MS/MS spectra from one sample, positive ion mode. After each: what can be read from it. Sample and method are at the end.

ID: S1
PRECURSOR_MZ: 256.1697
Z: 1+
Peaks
167.086 1.00 (C13H11+ loss of C4H11NO)
250.939 0.30
232.928 0.18
84.960 0.10
222.944 0.10
204.933 0.09
176.939 0.08
194.949 0.07
158.928 0.03
102.971 0.02
END
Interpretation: The ion is C17H22NO+. Likely class: Benzene and substituted derivatives. Retention 6.4 min.

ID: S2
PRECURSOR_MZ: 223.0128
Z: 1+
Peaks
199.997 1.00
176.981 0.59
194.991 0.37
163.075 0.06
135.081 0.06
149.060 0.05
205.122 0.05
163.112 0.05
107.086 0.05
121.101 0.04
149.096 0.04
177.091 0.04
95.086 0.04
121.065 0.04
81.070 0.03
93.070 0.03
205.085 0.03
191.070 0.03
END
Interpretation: Unassigned. Retention 4.7 min.

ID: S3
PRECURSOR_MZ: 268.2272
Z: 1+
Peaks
95.086 1.00 (C7H11+)
81.070 0.88 (C6H9+)
109.102 0.80 (C8H13+)
67.055 0.50 (C5H7+)
123.117 0.47 (C9H15+)
268.231 0.38 (precursor)
251.200 0.36
135.117 0.29 (C10H15+)
121.102 0.27 (C9H13+)
69.071 0.24 (C5H9+)
83.086 0.23 (C6H11+)
133.101 0.19 (C10H13+)
250.177 0.18
244.956 0.18
250.217 0.17 (C16H28NO+ loss of H2O)
93.071 0.16 (C7H9+)
107.086 0.15 (C8H11+)
149.133 0.13 (C11H17+)
END
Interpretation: The ion is C16H30NO2+. Retention 9.6 min.

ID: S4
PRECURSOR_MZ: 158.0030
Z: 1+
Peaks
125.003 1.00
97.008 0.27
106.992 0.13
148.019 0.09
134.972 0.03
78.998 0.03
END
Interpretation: Unassigned. Retention 5.5 min.

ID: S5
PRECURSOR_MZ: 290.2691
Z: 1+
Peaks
290.269 1.00 (precursor)
106.087 0.35 (C4H12NO2+)
272.258 0.30 (C16H34NO2+ loss of H2O)
118.087 0.16 (C5H12NO2+)
69.071 0.10 (C5H9+)
83.086 0.08 (C6H11+)
88.076 0.06 (C4H10NO+)
267.060 0.06
97.102 0.06 (C7H13+)
55.055 0.04 (C4H7+)
111.117 0.03 (C8H15+)
84.960 0.02
90.977 0.02
266.917 0.02
85.102 0.01 (C6H13+)
265.044 0.01
57.071 0.01
244.104 0.01
END
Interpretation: Likely formula C16H35NO3 ([M+H]+, ion C16H36NO3+). Retention 6.9 min.

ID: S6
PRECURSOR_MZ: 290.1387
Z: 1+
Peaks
168.102 1.00 (C9H14NO2+ from *C1CC2CCC(N2)C1C(=O)OC)
136.076 0.48 (C8H10NO+)
290.139 0.30 (precursor)
105.034 0.06 (C7H5O+ benzoyl)
108.081 0.05 (C7H10N+)
68.050 0.05 (C4H6N+)
267.058 0.03
END
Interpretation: C16H19NO4, seen as [M+H]+. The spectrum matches Norcocaine, COC(=O)C1C2CCC(CC1OC(=O)c1ccccc1)N2 (MSI level 2). No standard was run, so an isomer is possible. Belongs to Benzenoids / Benzene and substituted derivatives. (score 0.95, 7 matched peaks). Retention 5.2 min.

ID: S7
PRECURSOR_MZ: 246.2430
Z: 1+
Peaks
228.232 1.00 (C14H30NO+ loss of H2O)
246.243 0.83 (precursor)
74.061 0.18 (C3H8NO+)
240.910 0.15
69.071 0.12 (C5H9+)
173.006 0.10
83.086 0.08 (C6H11+)
84.960 0.08
62.061 0.07 (C2H8NO+)
97.102 0.06 (C7H13+)
241.105 0.06
55.055 0.06 (C4H7+)
212.915 0.04
222.969 0.03
111.117 0.02
222.900 0.02
102.971 0.02
END
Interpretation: Likely formula C14H31NO2 ([M+H]+, ion C14H32NO2+). Retention 6.2 min.

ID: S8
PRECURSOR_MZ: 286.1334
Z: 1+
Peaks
286.133 1.00 (precursor)
158.050 0.99
230.071 0.70 (C7H12N5O2S+ loss of C4H8)
212.060 0.24 (C7H10N5OS+ loss of C4H10O)
262.928 0.13
280.939 0.13
214.112 0.07 (C8H16N5S+ loss of C3H4O2)
268.122 0.03
268.227 0.03
252.944 0.02
END
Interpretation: Likely formula C11H19N5O2S ([M+H]+, ion C11H20N5O2S+). Likely class: Triazines. Retention 6.5 min.
Candidates for C11H19N5O2S [M+H]+, with the chance of each: CSc1nc(NCCC(=O)O)nc(NC(C)(C)C)n1 (in silico) 6%; CNc1nc(NC(C)(C)C)nc(SCCC(=O)O)n1 6%; none of these 88%

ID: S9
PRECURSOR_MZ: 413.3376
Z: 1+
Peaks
115.087 1.00 (C5H11N2O+)
70.066 0.29 (C4H8N+)
102.092 0.11 (C5H12NO+)
395.327 0.11 (C23H43N2O3+ loss of H2O)
116.071 0.10 (C5H10NO2+)
377.316 0.08
413.337 0.06 (precursor)
80.948 0.05
352.357 0.04
157.098 0.03
141.066 0.03
396.310 0.03
359.308 0.03
90.977 0.02
END
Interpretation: Likely formula C23H44N2O4 ([M+H]+, ion C23H45N2O4+). Likely class: Carboxylic acids and derivatives. Retention 9.5 min.

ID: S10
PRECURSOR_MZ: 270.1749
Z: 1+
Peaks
270.175 1.00 (precursor)
158.050 0.69
214.112 0.56 (C8H16N5S+ loss of C4H8)
264.962 0.03
246.952 0.02
END
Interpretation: Likely formula C12H23N5S ([M+H]+, ion C12H24N5S+). Likely class: Triazines. Retention 9.2 min.
Candidates for C12H23N5S [M+H]+, with the chance of each: CSc1nc(NC(C)(C)C)nc(NC(C)(C)C)n1 45%; none of these 55%

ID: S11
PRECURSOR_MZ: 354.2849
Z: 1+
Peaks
103.076 1.00 (C5H11O2+)
59.050 0.17 (C3H7O+)
87.045 0.10 (C4H7O2+)
101.096 0.05 (C6H13O+)
119.071 0.05 (C5H11O3+)
163.133 0.05 (C8H19O3+)
175.133 0.05 (C9H19O3+)
57.071 0.02
END
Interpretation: Likely formula C17H36O6 ([M+NH4]+, ion C17H40NO6+). Likely class: Organooxygen compounds. Retention 9.6 min.
Candidates for C17H36O6 [M+NH4]+, with the chance of each: CCCCOCCOCCOCOCCOCCOCCCC 42%; none of these 58%

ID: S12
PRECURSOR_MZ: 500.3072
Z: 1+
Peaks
169.122 1.00 (C10H17O2+)
103.039 0.37 (C4H7O3+)
173.092 0.14
89.060 0.13 (C4H9O2+)
133.086 0.11 (C6H13O3+)
87.045 0.09 (C4H7O2+)
183.138 0.06 (C11H19O2+)
482.230 0.06
129.066 0.05
99.045 0.05 (C5H7O2+)
291.684 0.04
125.096 0.04 (C8H13O+)
END
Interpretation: Likely formula C22H42O11 ([M+NH4]+, ion C22H46NO11+). Likely class: Carboxylic acids and derivatives. Retention 6.9 min.

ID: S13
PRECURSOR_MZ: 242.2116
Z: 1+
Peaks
95.086 1.00 (C7H11+)
97.102 0.73 (C7H13+)
109.102 0.68 (C8H13+)
189.164 0.62 (C14H21+ loss of 2 H2O + NH3)
81.070 0.58 (C6H9+)
83.086 0.53 (C6H11+)
69.071 0.47 (C5H9+)
207.175 0.34 (C14H23O+ loss of H2O + NH3)
123.117 0.33 (C9H15+)
67.055 0.30 (C5H7+)
133.101 0.28 (C10H13+)
55.055 0.26 (C4H7+)
242.212 0.23 (precursor)
121.101 0.20 (C9H13+)
107.086 0.19 (C8H11+)
236.959 0.18
111.117 0.17 (C8H15+)
125.096 0.17 (C8H13O+)
END
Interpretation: The ion is C14H28NO2+. Retention 8.9 min.

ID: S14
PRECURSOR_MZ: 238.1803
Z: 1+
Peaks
238.180 1.00 (precursor)
69.034 0.23 (C4H5O+)
210.185 0.18 (C13H24NO+ loss of CO)
95.086 0.15 (C7H11+)
175.148 0.15 (C13H19+ loss of CH5NO2)
192.175 0.13 (C13H22N+ loss of CH2O2)
81.070 0.11 (C6H9+)
109.102 0.11 (C8H13+)
83.086 0.09 (C6H11+)
133.101 0.07 (C10H13+)
193.159 0.06 (C13H21O+ loss of CH3NO)
119.086 0.06 (C9H11+)
69.071 0.06 (C5H9+)
67.055 0.05 (C5H7+)
93.070 0.05 (C7H9+)
221.153 0.05
97.102 0.05 (C7H13+)
107.086 0.04 (C8H11+)
END
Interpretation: The ion is C14H24NO2+. Retention 7.0 min.

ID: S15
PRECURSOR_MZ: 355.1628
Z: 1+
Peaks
204.063 1.00 (C9H11NNaO3+)
271.069 0.27
355.163 0.17 (precursor)
308.899 0.09
70.918 0.02
326.910 0.02
89.995 0.02
331.919 0.02
186.052 0.02
END
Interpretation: [M+Na]+ of C18H24N2O4: Isoxaben, CCC(C)(CC)c1cc(NC(=O)c2c(OC)cccc2OC)on1. Likely class: Benzene and substituted derivatives. Retention 9.6 min.
Candidates for C18H24N2O4 [M+Na]+, with the chance of each: Isoxaben, CCC(C)(CC)c1cc(NC(=O)c2c(OC)cccc2OC)on1 92%; none of these 8%

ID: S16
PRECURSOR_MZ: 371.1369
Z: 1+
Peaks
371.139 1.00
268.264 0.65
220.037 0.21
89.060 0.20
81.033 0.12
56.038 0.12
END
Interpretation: Not annotated. Retention 9.5 min.

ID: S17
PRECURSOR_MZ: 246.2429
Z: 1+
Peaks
246.243 1.00 (precursor)
74.061 0.31 (C3H8NO+)
228.232 0.16 (C14H30NO+ loss of H2O)
88.076 0.05 (C4H10NO+)
106.087 0.03 (C4H12NO2+)
69.071 0.03 (C5H9+)
56.050 0.02 (C3H6N+)
83.086 0.02 (C6H11+)
57.071 0.02 (C4H9+)
97.102 0.02 (C7H13+)
62.061 0.02 (C2H8NO+)
70.066 0.01 (C4H8N+)
55.055 0.01
102.092 0.01
184.206 0.01
240.909 0.01
111.117 0.01
85.102 0.01
END
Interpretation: Likely formula C14H31NO2 ([M+H]+, ion C14H32NO2+). Likely class: Organonitrogen compounds. Retention 7.3 min.
Candidates for C14H31NO2 [M+H]+, with the chance of each: 2-(2-hydroxyethylamino)dodecan-1-ol, CCCCCCCCCCC(CO)NCCO 34%; 1-(2-hydroxyethylamino)dodecan-2-ol, CCCCCCCCCCC(O)CNCCO 9%; none of these 57%

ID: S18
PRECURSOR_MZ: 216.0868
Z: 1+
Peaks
170.081 1.00 (C8H12NO3+ loss of CH2O2)
124.076 0.34 (C7H10NO+ loss of C2H4O4)
216.087 0.27 (precursor)
80.050 0.12 (C5H6N+)
198.076 0.11 (C9H12NO4+ loss of H2O)
152.071 0.11 (C8H10NO2+ loss of CH2O2 + H2O)
126.055 0.09 (C6H8NO2+ loss of C3H6O3)
140.071 0.05 (C7H10NO2+ loss of C2H4O3)
192.893 0.03
210.903 0.03
192.977 0.02
125.060 0.02
133.856 0.02
154.086 0.02
110.060 0.02
88.040 0.02
END
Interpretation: Likely formula C9H13NO5 ([M+H]+, ion C9H14NO5+). Likely class: Carboxylic acids and derivatives. Retention 0.7 min.

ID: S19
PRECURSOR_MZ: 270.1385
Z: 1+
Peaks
270.138 1.00 (precursor)
168.088 0.83 (C6H10N5O+)
214.076 0.81 (C7H12N5OS+ loss of C4H8)
196.065 0.54 (C7H10N5S+ loss of C4H10O)
126.066 0.41 (C5H8N3O+)
252.128 0.30 (C11H18N5S+ loss of H2O)
86.035 0.17
70.066 0.08 (C4H8N+)
157.018 0.08 (C4H5N4OS+)
152.057 0.06 (C5H6N5O+)
197.049 0.06 (C7H9N4OS+ loss of C4H11N)
255.115 0.05
150.077 0.05 (C6H8N5+)
224.151 0.05 (C10H18N5O+ loss of CH2S)
167.039 0.04 (C6H7N4S+)
129.048 0.04 (C5H9N2S+)
132.023 0.03 (C3H6N3OS+)
154.043 0.03 (C6H8N3S+)
END
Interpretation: Likely formula C11H19N5OS ([M+H]+, ion C11H20N5OS+). Likely class: Triazines. Retention 7.0 min.
Candidates for C11H19N5OS [M+H]+, with the chance of each: CS(=O)c1nc(NC2CC2)nc(NC(C)(C)C)n1 49%; none of these 51%

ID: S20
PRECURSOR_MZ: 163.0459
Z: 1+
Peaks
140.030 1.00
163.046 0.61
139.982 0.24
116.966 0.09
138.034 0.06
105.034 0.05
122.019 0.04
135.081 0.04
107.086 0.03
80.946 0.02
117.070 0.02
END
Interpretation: No confident match or formula. Retention 4.4 min.

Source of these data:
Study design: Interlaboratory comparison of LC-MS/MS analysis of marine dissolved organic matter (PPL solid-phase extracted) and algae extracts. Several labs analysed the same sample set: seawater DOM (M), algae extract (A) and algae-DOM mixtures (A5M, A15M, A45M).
Run type: blank
Method: laboratory 7
Study: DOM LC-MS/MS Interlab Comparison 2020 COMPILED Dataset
